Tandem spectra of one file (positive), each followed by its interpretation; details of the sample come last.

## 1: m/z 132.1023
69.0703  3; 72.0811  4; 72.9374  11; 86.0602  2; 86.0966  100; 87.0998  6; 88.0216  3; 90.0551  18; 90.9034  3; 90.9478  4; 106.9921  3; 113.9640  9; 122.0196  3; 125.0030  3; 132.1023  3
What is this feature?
Ion C6H14NO2+, likely [M+H]+ of C6H13NO2; structure open. It comes off at 1.3 min.
Peak assignments: m/z 132.1023 C6H14NO2+ (precursor); m/z 90.0551 C3H8NO2+; m/z 86.0966 C5H12N+
Chance of each structure for C6H13NO2 [M+H]+: Leucine, CC(C)CC(N)C(=O)O: 0.29; Isoleucine, CCC(C)C(N)C(=O)O: 0.12; Norleucine, CCCCC(N)C(=O)O: 0.05; something else: 0.54

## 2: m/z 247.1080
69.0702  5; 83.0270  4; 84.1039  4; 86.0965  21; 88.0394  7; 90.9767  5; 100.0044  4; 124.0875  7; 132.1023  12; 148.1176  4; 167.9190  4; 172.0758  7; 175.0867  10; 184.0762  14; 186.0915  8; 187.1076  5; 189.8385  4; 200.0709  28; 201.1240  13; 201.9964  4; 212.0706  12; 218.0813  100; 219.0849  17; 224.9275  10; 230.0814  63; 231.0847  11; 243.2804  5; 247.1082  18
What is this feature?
Ion C13H15N2O3+, likely [M+H]+ of C13H14N2O3; structure open. Likely class: Harmala alkaloids. It comes off at 1.7 min.
Peak assignments: m/z 247.1082 C13H15N2O3+ (precursor); m/z 230.0814 C13H12NO3+; m/z 218.0813 C12H12NO3+; m/z 212.0706 C13H10NO2+; m/z 200.0709 C12H10NO2+; m/z 186.0915 C12H12NO+; m/z 184.0762 C12H10NO+; m/z 175.0867 C10H11N2O+; m/z 172.0758 C11H10NO+; m/z 88.0394 C3H6NO2+; m/z 69.0702 C5H9+
Chance of each structure for C13H14N2O3 [M+H]+: CC1(C(=O)O)NCCc2c1[nH]c1ccc(O)cc21: 0.41; O=C(O)CC1NCCc2c1[nH]c1ccc(O)cc21 (in silico): 0.03; something else: 0.56

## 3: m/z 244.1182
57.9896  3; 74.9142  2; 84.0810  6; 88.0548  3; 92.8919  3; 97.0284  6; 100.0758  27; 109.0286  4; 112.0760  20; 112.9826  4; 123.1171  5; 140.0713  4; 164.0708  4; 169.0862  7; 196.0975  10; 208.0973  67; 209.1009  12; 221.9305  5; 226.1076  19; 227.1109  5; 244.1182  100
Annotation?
Composition C11H18NO5+; not identified further. It comes off at 1.4 min.
Peak assignments: m/z 244.1182 C11H18NO5+ (precursor); m/z 226.1076 C11H16NO4+; m/z 208.0973 C11H14NO3+; m/z 196.0975 C10H14NO3+; m/z 169.0862 C9H13O3+; m/z 164.0708 C9H10NO2+; m/z 140.0713 C7H10NO2+; m/z 123.1171 C9H15+; m/z 112.0760 C6H10NO+; m/z 109.0286 C6H5O2+; m/z 100.0758 C5H10NO+; m/z 97.0284 C5H5O2+; m/z 84.0810 C5H10N+
Chance of each structure for C11H19NO6 [M+H-H2O]+: O=C1CCCCN1CC1(O)OC(CO)C(O)C1O (in silico): 0.09; O=C1CCCCN1CC1(O)OCC(O)C(O)C1O (in silico): 0.04; something else: 0.87

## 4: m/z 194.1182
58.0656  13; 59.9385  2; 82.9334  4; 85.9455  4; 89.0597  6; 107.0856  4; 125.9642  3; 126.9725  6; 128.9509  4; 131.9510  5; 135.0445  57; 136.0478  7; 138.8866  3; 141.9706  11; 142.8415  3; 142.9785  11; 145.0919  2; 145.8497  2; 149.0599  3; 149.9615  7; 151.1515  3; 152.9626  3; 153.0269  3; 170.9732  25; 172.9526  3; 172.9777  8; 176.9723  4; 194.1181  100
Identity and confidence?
Composition C11H16NO2+; not identified further. It comes off at 1.6 min.
Peak assignments: m/z 194.1181 C11H16NO2+ (precursor); m/z 149.0599 C9H9O2+; m/z 135.0445 C8H7O2+; m/z 107.0856 C8H11+; m/z 58.0656 C3H8N+
Chance of each structure: 4-[2-(methylamino)propyl]benzoic acid, CNC(C)Cc1ccc(C(=O)O)cc1 as [M+H]+: 0.06; 3,4-Methylenedioxy-N-methylamphetamine (MDMA), CNC(C)Cc1ccc2c(c1)OCO2 as [M+H]+: 0.06; (4-carboxyphenyl)methyl-trimethylazanium, C[N+](C)(C)Cc1ccc(C(=O)O)cc1 as [M]+: 0.05; something else: 0.83

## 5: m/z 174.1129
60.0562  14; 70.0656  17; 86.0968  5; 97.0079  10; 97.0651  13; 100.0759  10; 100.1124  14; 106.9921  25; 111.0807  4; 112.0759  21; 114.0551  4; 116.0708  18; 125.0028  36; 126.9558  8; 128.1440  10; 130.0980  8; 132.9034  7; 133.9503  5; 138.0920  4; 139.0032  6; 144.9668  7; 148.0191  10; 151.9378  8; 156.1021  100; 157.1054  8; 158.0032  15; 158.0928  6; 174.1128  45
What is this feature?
Composition C8H16NO3+; not identified further. It comes off at 1.7 min.
Peak assignments: m/z 174.1128 C8H16NO3+ (precursor); m/z 156.1021 C8H14NO2+; m/z 138.0920 C8H12NO+; m/z 116.0708 C5H10NO2+; m/z 114.0551 C5H8NO2+; m/z 112.0759 C6H10NO+; m/z 111.0807 C7H11O+; m/z 100.1124 C6H14N+; m/z 100.0759 C5H10NO+; m/z 97.0651 C6H9O+; m/z 86.0968 C5H12N+; m/z 70.0656 C4H8N+
Chance of each structure for C8H15NO3 [M+H]+: swainsonine, OC1CN2CCCC(O)C2C1O: 0.12; 1,2,3,5,6,7,8,8a-octahydroindolizine-6,7,8-triol, OC1CN2CCCC2C(O)C1O: 0.11; Hyacinthacine A2, OCC1C(O)C(O)C2CCCN12: 0.06; something else: 0.71

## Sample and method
Sample origin: Rattus norvegicus
Mass spectrometer: Q Exactive
Sex: male
Time: baseline
Study: Nicotine Feeding Response Metabolomics
Tags: nicotine, untargetted metabolomics
